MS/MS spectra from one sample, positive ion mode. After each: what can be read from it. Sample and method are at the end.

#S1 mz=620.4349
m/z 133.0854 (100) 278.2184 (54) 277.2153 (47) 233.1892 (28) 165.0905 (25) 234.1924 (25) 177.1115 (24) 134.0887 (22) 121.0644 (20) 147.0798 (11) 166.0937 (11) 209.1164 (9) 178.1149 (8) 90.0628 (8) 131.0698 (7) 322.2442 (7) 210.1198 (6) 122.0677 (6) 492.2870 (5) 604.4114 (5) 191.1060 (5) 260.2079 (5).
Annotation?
Likely formula C32H58O10 ([M+NH4]+, ion C32H62NO10+). Confidence 0.97. tR 13.3 min.
Peak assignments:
277.2153: C18H29O2+
233.1892: C16H25O+
209.1164: C12H17O3+
191.1060: C12H15O2+
177.1115: C8H17O4+
165.0905: C10H13O2+
147.0798: C10H11O+
133.0854: C6H13O3+
131.0698: C6H11O3+
121.0644: C8H9O+
Candidates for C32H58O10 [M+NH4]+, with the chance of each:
Igepal CA, CC(C)(C)CC(C)(C)c1ccc(OCCOCCOCCOCCOCCOCCOCCOCCOCCO)cc1: 0.44
CCCCCCCCc1ccc(OCCOCCOCCOCCOCCOCCOCCOCCOCCO)cc1: 0.08
something else: 0.48

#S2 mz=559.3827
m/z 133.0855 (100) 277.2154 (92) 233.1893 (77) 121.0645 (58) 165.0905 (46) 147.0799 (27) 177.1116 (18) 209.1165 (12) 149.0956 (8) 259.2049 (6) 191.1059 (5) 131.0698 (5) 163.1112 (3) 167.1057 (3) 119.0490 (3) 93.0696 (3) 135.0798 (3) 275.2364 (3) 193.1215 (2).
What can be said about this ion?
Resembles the [M+H]+ spectrum of Nonoxynol-9 (CCCCCCCCCc1ccc(OCCOCCOCCOCCOCCOCCOCCOCCOCCO)cc1, m/z 617.4259); the precursor differs by -C3H6O. Ion C30H55O9+, neutral C30H54O9. Treat the relationship as a lead only. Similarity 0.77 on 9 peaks. tR 13.6 min.
Peak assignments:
277.2154: C18H29O2+
233.1893: C16H25O+
209.1165: C12H17O3+
177.1116: C8H17O4+
165.0905: C10H13O2+
147.0799: C10H11O+
133.0855: C6H13O3+
121.0645: C8H9O+

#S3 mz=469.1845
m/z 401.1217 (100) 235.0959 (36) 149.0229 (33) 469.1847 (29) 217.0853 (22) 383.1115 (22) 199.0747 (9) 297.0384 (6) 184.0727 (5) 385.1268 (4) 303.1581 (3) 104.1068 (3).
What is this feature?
Best ion formula, uncertain: C26H29O8+. Confidence 0.76. tR 14.2 min.
Peak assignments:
469.1847: C26H29O8+ (precursor)
401.1217: C21H21O8+ (loss of C5H8)
383.1115: C21H19O7+ (loss of C5H10O)
297.0384: C16H9O6+
235.0959: C13H15O4+
217.0853: C13H13O3+
199.0747: C13H11O2+
149.0229: C8H5O3+

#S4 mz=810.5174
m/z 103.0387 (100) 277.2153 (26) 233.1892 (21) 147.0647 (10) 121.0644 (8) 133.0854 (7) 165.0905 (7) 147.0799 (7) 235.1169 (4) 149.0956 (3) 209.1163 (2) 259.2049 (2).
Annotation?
Likely formula C40H72O15 ([M+NH4]+, ion C40H76NO15+). Likely class: Benzene and substituted derivatives. Confidence 0.98. tR 14.2 min.
Peak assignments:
277.2153: C18H29O2+
233.1892: C16H25O+
165.0905: C10H13O2+
147.0799: C10H11O+
147.0647: C6H11O4+
133.0854: C6H13O3+
121.0644: C8H9O+
103.0387: C4H7O3+
Candidates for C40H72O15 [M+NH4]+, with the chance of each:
CCCCCCCCc1ccc(OCCOCCOCCOCCOCCOCCOCCOCCOCCOCCOCCOCCOCC(=O)O)cc1: 0.25
CC(C)(C)CC(C)(C)c1ccc(OCCOCCOCCOCCOCCOCCOCCOCCOCCOCCOCCOCCOCC(=O)O)cc1 (in silico): 0.13
something else: 0.62

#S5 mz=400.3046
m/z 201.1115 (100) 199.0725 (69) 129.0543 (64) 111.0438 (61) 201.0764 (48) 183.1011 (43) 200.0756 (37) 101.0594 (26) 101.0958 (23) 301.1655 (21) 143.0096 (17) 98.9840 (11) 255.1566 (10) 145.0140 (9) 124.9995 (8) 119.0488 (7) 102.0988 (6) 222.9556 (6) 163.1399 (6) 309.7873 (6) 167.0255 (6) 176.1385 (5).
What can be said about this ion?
The ion is C22H42NO5+. Confidence 0.92. tR 14.5 min.
Peak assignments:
201.1115: C10H17O4+
183.1011: C10H15O3+
129.0543: C6H9O3+
119.0488: C8H7O+
111.0438: C6H7O2+
101.0958: C6H13O+
101.0594: C5H9O2+

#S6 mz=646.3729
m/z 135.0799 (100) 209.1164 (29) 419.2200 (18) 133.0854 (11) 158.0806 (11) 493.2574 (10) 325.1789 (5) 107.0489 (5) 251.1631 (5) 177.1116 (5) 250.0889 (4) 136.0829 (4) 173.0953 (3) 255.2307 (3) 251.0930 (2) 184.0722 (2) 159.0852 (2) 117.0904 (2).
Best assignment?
Likely formula C39H48O7 ([M+NH4]+, ion C39H52NO7+). Confidence 0.92. tR 15.0 min.
Peak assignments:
493.2574: C30H37O6+
419.2200: C27H31O4+
325.1789: C21H25O3+
251.1631: C15H23O3+
209.1164: C12H17O3+
158.0806: C7H12NO3+
135.0799: C9H11O+
107.0489: C7H7O+
Candidates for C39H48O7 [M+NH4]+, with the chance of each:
CC(C)OCC(O)COc1ccc(C(C)(C)c2ccc(OCC(O)COc3ccc(C(C)(C)c4ccc(O)cc4)cc3)cc2)cc1 (in silico): 0.14
CC(C)Oc1ccc(C(C)(C)c2ccc(OCC(O)COc3ccc(C(C)(C)c4ccc(OCC(O)CO)cc4)cc3)cc2)cc1 (in silico): 0.04
something else: 0.82

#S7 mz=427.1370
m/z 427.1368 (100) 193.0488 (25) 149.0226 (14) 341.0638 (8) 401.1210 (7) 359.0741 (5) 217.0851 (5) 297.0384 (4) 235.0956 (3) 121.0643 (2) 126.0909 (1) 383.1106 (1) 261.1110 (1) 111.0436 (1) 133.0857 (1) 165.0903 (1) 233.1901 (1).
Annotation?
Best ion formula, uncertain: C23H23O8+. Confidence 0.80. tR 15.3 min.
Peak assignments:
427.1368: C23H23O8+ (precursor)
401.1210: C21H21O8+ (loss of C2H2)
383.1106: C21H19O7+ (loss of C2H4O)
359.0741: C18H15O8+ (loss of C5H8)
341.0638: C18H13O7+ (loss of C5H10O)
297.0384: C16H9O6+
261.1110: C15H17O4+
235.0956: C13H15O4+
217.0851: C13H13O3+
193.0488: C10H9O4+
149.0226: C8H5O3+
121.0643: C8H9O+

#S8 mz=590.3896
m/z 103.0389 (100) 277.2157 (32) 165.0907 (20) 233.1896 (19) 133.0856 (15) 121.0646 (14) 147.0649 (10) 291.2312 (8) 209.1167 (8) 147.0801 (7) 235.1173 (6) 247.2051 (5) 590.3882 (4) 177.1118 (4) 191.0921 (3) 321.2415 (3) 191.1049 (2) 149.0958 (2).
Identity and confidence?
Likely formula C30H52O10 ([M+NH4]+, ion C30H56NO10+). Confidence 0.98. tR 15.5 min.
Peak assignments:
590.3882: C30H56NO10+ (precursor)
291.2312: C19H31O2+
277.2157: C18H29O2+
247.2051: C17H27O+
235.1173: C10H19O6+
233.1896: C16H25O+
209.1167: C12H17O3+
165.0907: C10H13O2+
147.0801: C10H11O+
147.0649: C6H11O4+
133.0856: C6H13O3+
121.0646: C8H9O+
103.0389: C4H7O3+
Candidates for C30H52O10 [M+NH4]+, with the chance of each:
CC(C)(C)CC(C)(C)c1ccc(OCCOCCOCCOCCOCCOCCOCCOCC(=O)O)cc1 (in silico): 0.20
CCCCCCCCc1ccc(OCCOCCOCCOCCOCCOCCOCCOCC(=O)O)cc1: 0.08
something else: 0.72

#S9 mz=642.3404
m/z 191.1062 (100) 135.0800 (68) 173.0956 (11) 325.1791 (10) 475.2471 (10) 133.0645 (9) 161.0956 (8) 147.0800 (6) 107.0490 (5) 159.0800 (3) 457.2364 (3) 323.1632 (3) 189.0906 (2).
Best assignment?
Likely formula C39H44O7 ([M+NH4]+, ion C39H48NO7+). Confidence 0.97. tR 15.7 min.
Peak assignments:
475.2471: C30H35O5+
325.1791: C21H25O3+
191.1062: C12H15O2+
173.0956: C12H13O+
161.0956: C11H13O+
147.0800: C10H11O+
135.0800: C9H11O+
133.0645: C9H9O+
107.0490: C7H7O+
Candidates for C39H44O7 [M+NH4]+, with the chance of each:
CC(C)(c1ccc(OCC(O)COc2ccc(C(C)(C)c3ccc(OCC4CO4)cc3)cc2)cc1)c1ccc(OCC2CO2)cc1: 0.58
something else: 0.42

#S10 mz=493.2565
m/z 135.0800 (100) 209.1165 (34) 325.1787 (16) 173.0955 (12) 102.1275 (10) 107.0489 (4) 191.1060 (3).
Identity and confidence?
Likely formula C30H36O6 ([M+H]+, ion C30H37O6+). Likely class: Benzene and substituted derivatives. Confidence 0.93. tR 15.8 min.
Peak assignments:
325.1787: C21H25O3+
209.1165: C12H17O3+
173.0955: C12H13O+
135.0800: C9H11O+
107.0489: C7H7O+
Candidates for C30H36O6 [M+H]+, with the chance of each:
C=C(C)c1ccc(OCC(O)COc2ccc(C(C)(C)c3ccc(OCC(O)CO)cc3)cc2)cc1 (in silico): 0.18
something else: 0.82

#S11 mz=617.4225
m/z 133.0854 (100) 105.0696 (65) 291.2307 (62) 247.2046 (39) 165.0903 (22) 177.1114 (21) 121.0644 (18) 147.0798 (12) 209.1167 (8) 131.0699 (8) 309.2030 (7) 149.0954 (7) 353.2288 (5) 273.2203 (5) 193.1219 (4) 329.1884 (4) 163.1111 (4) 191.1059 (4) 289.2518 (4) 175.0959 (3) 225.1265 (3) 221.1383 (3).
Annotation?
[M+H]+ of C33H60O10. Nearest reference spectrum Nonoxynol-9, CCCCCCCCCc1ccc(OCCOCCOCCOCCOCCOCCOCCOCCOCCO)cc1; the fit is partial, so an isomer is as likely. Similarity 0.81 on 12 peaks. tR 16.0 min.
Peak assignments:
291.2307: C19H31O2+
247.2046: C17H27O+
209.1167: C12H17O3+
177.1114: C8H17O4+
165.0903: C10H13O2+
147.0798: C10H11O+
133.0854: C6H13O3+
121.0644: C8H9O+
105.0696: C8H9+

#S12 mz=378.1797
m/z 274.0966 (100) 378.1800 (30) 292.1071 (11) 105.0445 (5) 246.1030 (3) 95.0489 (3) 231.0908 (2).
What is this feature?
Best ion formula, uncertain: C22H24N3O3+. Confidence 0.77. tR 17.5 min.
Peak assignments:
378.1800: C22H24N3O3+ (precursor)
292.1071: C17H14N3O2+ (loss of C5H10O)
274.0966: C17H12N3O+
105.0445: C6H5N2+
Candidates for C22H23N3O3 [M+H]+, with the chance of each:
O=C(NCCCCCO)c1c(-c2ccccc2)c(-c2ccccc2)n[nH]c1=O: 0.14
CCOCCCNC(=O)c1c(-c2ccccc2)c(-c2ccccc2)n[nH]c1=O: 0.04
CCC(COC)NC(=O)c1ccc(-c2n[nH]c3c2COc2ccccc2-3)cc1: 0.03
something else: 0.79

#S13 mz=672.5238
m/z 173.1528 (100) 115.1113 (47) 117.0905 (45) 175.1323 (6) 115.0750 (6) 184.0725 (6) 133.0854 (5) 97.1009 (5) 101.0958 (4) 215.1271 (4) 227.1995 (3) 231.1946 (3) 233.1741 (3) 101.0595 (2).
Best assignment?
Likely formula C34H70O11 ([M+NH4]+, ion C34H74NO11+). Likely class: Organooxygen compounds. Confidence 0.94. tR 18.0 min.
Peak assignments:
175.1323: C9H19O3+
173.1528: C10H21O2+
133.0854: C6H13O3+
117.0905: C6H13O2+
115.1113: C7H15O+
115.0750: C6H11O2+
97.1009: C7H13+
Candidates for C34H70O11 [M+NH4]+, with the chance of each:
CCCCOC(C)COC(C)COC(C)COC(C)COC(C)COC(C)COC(C)COC(C)COC(C)COC(C)CO: 0.15
CCCCOCC(C)OCC(C)OCC(C)OCC(C)OCC(C)OCC(C)OCC(C)OCC(C)OCC(C)OCC(C)O (in silico): 0.12
something else: 0.73

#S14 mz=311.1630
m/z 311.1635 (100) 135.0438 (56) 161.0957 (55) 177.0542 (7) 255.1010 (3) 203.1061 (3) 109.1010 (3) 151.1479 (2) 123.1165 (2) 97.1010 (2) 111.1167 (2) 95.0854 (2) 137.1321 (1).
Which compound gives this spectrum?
[M+H]+, C20H22O3, COc1ccc(C(=O)CC(=O)c2ccc(C(C)(C)C)cc2)cc1, Avobenzone [level 2]. (Phenylpropanoids and polyketides / Linear 1,3-diarylpropanoids). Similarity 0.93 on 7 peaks. tR 19.6 min.
Peak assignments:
311.1635: C20H23O3+ (precursor)
255.1010: C16H15O3+ (piece *c1ccc(C(=O)CC(=O)c2ccc(OC)cc2)cc1)
203.1061: C13H15O2+ (piece *C(=O)CC(=O)c1ccc(C(C)(C)C)cc1)
177.0542: C10H9O3+ (piece *C(=O)CC(=O)c1ccc(OC)cc1)
161.0957: C11H13O+ (piece *C(=O)c1ccc(C(C)(C)C)cc1)
137.1321: C10H17+
135.0438: C8H7O2+ methylenedioxybenzyl or methoxybenzoyl
123.1165: C9H15+
111.1167: C8H15+
109.1010: C8H13+
97.1010: C7H13+
95.0854: C7H11+

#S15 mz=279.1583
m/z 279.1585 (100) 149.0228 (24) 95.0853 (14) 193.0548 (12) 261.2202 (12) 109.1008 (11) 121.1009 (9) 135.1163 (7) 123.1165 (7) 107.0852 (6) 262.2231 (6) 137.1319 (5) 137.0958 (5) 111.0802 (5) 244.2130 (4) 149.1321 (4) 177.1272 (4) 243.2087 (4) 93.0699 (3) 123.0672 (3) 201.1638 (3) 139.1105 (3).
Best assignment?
Likely formula C16H22O4 ([M+H]+, ion C16H23O4+). Confidence 1.00. tR 19.8 min.
Peak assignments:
279.1585: C16H23O4+ (precursor)
201.1638: C15H21+ (loss of CH2O4)
177.1272: C12H17O+
149.1321: C11H17+
149.0228: C8H5O3+
139.1105: C9H15O+
137.1319: C10H17+
137.0958: C9H13O+
135.1163: C10H15+
123.1165: C9H15+
121.1009: C9H13+
111.0802: C7H11O+
109.1008: C8H13+
107.0852: C8H11+
95.0853: C7H11+
93.0699: C7H9+
Candidates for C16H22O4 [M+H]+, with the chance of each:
Dibutyl phthalate, CCCCOC(=O)c1ccccc1C(=O)OCCCC: 0.17
Diisobutyl phthalate, CC(C)COC(=O)c1ccccc1C(=O)OCC(C)C: 0.06
Octyl hydrogen phthalate, CCCCCCCCOC(=O)c1ccccc1C(=O)O: 0.05
MEHP, CCCCC(CC)COC(=O)c1ccccc1C(=O)O: 0.04
something else: 0.68

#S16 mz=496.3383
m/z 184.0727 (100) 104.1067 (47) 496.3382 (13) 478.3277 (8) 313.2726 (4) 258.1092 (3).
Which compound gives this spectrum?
Fragments are those of a lysophosphatidylcholine. Mass fits LPC 16:0, C24H50NO7P, as [M+H]+. tR 19.9 min.
Peak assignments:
496.3382: C24H51NO7P+ (precursor)
478.3277: C24H49NO6P+ (loss of H2O)
184.0727: C5H15NO4P+
104.1067: C5H14NO+

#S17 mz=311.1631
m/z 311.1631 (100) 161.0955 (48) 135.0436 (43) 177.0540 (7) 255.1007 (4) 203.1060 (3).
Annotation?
Level 2: Avobenzone | C20H22O3 | [M+H]+ | COc1ccc(C(=O)CC(=O)c2ccc(C(C)(C)C)cc2)cc1. Class: Linear 1,3-diarylpropanoids. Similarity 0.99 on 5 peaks. tR 20.6 min.
Peak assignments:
311.1631: C20H23O3+ (precursor)
255.1007: C16H15O3+ (piece *c1ccc(C(=O)CC(=O)c2ccc(OC)cc2)cc1)
203.1060: C13H15O2+ (piece *C(=O)CC(=O)c1ccc(C(C)(C)C)cc1)
177.0540: C10H9O3+ (piece *C(=O)CC(=O)c1ccc(OC)cc1)
161.0955: C11H13O+ (piece *C(=O)c1ccc(C(C)(C)C)cc1)
135.0436: C8H7O2+ methylenedioxybenzyl or methoxybenzoyl

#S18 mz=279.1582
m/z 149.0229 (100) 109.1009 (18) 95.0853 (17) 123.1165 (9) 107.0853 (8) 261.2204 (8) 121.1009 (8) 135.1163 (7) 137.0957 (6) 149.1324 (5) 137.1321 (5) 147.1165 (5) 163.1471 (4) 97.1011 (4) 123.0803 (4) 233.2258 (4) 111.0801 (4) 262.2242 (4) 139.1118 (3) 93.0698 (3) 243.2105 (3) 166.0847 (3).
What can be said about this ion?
Likely formula C16H22O4 ([M+H]+, ion C16H23O4+). Likely class: Benzene and substituted derivatives. Confidence 0.95. tR 21.0 min.
Peak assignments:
163.1471: C12H19+
149.1324: C11H17+
149.0229: C8H5O3+
147.1165: C11H15+
137.1321: C10H17+
137.0957: C9H13O+
135.1163: C10H15+
123.1165: C9H15+
121.1009: C9H13+
109.1009: C8H13+
107.0853: C8H11+
97.1011: C7H13+
95.0853: C7H11+
Candidates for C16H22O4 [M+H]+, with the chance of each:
Dibutyl phthalate, CCCCOC(=O)c1ccccc1C(=O)OCCCC: 0.15
Diisobutyl phthalate, CC(C)COC(=O)c1ccccc1C(=O)OCC(C)C: 0.09
MEHP, CCCCC(CC)COC(=O)c1ccccc1C(=O)O: 0.05
something else: 0.71

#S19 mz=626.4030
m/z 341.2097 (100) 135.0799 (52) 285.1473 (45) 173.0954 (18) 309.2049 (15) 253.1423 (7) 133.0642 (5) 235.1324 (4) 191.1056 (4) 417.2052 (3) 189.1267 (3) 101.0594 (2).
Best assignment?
Likely formula C37H52O7 ([M+NH4]+, ion C37H56NO7+). Likely class: Benzene and substituted derivatives. Confidence 0.95. tR 21.9 min.
Peak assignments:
341.2097: C22H29O3+
309.2049: C18H29O4+
285.1473: C18H21O3+
253.1423: C14H21O4+
235.1324: C14H19O3+
173.0954: C12H13O+
135.0799: C9H11O+
133.0642: C9H9O+

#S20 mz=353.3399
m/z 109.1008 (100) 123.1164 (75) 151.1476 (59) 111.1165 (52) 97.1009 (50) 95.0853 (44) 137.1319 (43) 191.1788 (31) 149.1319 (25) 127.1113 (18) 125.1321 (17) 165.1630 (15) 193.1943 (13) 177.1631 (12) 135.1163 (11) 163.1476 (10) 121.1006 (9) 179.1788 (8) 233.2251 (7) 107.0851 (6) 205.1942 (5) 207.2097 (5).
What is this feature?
Likely formula C23H44O2 ([M+H]+, ion C23H45O2+). Confidence 0.93. tR 23.6 min.
Peak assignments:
207.2097: C15H27+
193.1943: C14H25+
191.1788: C14H23+
179.1788: C13H23+
177.1631: C13H21+
165.1630: C12H21+
163.1476: C12H19+
151.1476: C11H19+
149.1319: C11H17+
137.1319: C10H17+
135.1163: C10H15+
127.1113: C8H15O+
125.1321: C9H17+
123.1164: C9H15+
121.1006: C9H13+
111.1165: C8H15+
109.1008: C8H13+
107.0851: C8H11+
97.1009: C7H13+
95.0853: C7H11+

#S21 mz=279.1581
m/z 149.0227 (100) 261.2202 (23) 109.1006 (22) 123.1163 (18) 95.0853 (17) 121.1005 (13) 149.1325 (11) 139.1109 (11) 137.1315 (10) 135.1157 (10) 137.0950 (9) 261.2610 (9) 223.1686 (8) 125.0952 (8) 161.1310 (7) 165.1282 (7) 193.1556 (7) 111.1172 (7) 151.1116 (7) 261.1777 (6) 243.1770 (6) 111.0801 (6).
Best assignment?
Likely formula C16H22O4 ([M+H]+, ion C16H23O4+). Likely class: Benzene and substituted derivatives. Confidence 1.00. tR 23.8 min.
Peak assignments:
223.1686: C14H23O2+ (loss of C2O2)
151.1116: C10H15O+
149.1325: C11H17+
149.0227: C8H5O3+
139.1109: C9H15O+
137.1315: C10H17+
137.0950: C9H13O+
135.1157: C10H15+
125.0952: C8H13O+
123.1163: C9H15+
121.1005: C9H13+
111.1172: C8H15+
111.0801: C7H11O+
109.1006: C8H13+
95.0853: C7H11+
Candidates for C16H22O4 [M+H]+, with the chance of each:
Dibutyl phthalate, CCCCOC(=O)c1ccccc1C(=O)OCCCC: 0.27
MEHP, CCCCC(CC)COC(=O)c1ccccc1C(=O)O: 0.08
Diisobutyl phthalate, CC(C)COC(=O)c1ccccc1C(=O)OCC(C)C: 0.07
Octyl hydrogen phthalate, CCCCCCCCOC(=O)c1ccccc1C(=O)O: 0.06
something else: 0.52

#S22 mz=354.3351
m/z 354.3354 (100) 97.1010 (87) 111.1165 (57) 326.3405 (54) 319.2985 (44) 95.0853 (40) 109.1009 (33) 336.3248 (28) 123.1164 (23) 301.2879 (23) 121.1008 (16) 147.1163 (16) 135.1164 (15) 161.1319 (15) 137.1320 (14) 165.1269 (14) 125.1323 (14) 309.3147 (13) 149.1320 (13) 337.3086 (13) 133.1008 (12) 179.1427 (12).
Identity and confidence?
The ion is C22H44NO2+. Confidence 0.99. tR 24.7 min.
Peak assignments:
354.3354: C22H44NO2+ (precursor)
337.3086: C22H41O2+ (loss of NH3)
336.3248: C22H42NO+ (loss of H2O)
326.3405: C21H44NO+ (loss of CO)
319.2985: C22H39O+ (loss of H2O + NH3)
309.3147: C21H41O+ (loss of CH3NO)
301.2879: C22H37+ (loss of 2 H2O + NH3)
179.1427: C12H19O+
165.1269: C11H17O+
161.1319: C12H17+
149.1320: C11H17+
147.1163: C11H15+
137.1320: C10H17+
135.1164: C10H15+
133.1008: C10H13+
125.1323: C9H17+
123.1164: C9H15+
121.1008: C9H13+
111.1165: C8H15+
109.1009: C8H13+
97.1010: C7H13+
95.0853: C7H11+

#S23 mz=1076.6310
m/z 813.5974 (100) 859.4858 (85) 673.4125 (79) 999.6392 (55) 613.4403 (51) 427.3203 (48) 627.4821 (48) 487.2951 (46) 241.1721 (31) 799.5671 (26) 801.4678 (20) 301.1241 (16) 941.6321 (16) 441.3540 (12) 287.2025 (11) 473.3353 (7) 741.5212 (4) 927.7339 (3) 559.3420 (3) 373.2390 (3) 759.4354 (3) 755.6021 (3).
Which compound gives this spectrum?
No confident match or formula. tR 25.0 min.

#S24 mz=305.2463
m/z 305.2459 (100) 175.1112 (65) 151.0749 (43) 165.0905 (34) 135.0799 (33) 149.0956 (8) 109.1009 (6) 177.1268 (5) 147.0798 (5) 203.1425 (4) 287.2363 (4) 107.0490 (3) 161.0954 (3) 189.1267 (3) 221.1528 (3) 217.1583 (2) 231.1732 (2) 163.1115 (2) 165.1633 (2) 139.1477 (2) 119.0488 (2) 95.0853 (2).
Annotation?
The ion is C20H33O2+. Confidence 1.00. tR 25.5 min.
Peak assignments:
305.2459: C20H33O2+ (precursor)
287.2363: C20H31O+ (loss of H2O)
221.1528: C14H21O2+ (loss of C6H12)
203.1425: C14H19O+
189.1267: C13H17O+
177.1268: C12H17O+
175.1112: C12H15O+
165.0905: C10H13O2+
161.0954: C11H13O+
151.0749: C9H11O2+
149.0956: C10H13O+
147.0798: C10H11O+
135.0799: C9H11O+
109.1009: C8H13+
107.0490: C7H7O+

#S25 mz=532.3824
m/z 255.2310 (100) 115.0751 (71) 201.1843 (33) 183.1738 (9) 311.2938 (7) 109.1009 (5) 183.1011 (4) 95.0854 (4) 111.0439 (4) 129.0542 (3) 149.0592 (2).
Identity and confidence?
Likely formula C28H50O8 ([M+NH4]+, ion C28H54NO8+). Confidence 0.96. tR 25.5 min.
Peak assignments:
311.2938: C20H39O2+
255.2310: C16H31O2+
201.1843: C12H25O2+
183.1738: C12H23O+
183.1011: C10H15O3+
115.0751: C6H11O2+
109.1009: C8H13+

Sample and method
Source: Homo sapiens
Acquired on: LTQ Orbitrap Velos
Preparation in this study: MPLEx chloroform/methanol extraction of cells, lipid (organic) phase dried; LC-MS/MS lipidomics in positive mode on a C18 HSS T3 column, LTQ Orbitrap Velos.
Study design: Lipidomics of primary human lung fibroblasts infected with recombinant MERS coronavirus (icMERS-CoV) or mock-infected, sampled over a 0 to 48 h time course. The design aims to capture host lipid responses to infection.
Material: primary lung fibroblasts
Method: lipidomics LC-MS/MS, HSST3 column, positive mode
Time: 0 h
Treatment: icMERS-CoV infection
Study: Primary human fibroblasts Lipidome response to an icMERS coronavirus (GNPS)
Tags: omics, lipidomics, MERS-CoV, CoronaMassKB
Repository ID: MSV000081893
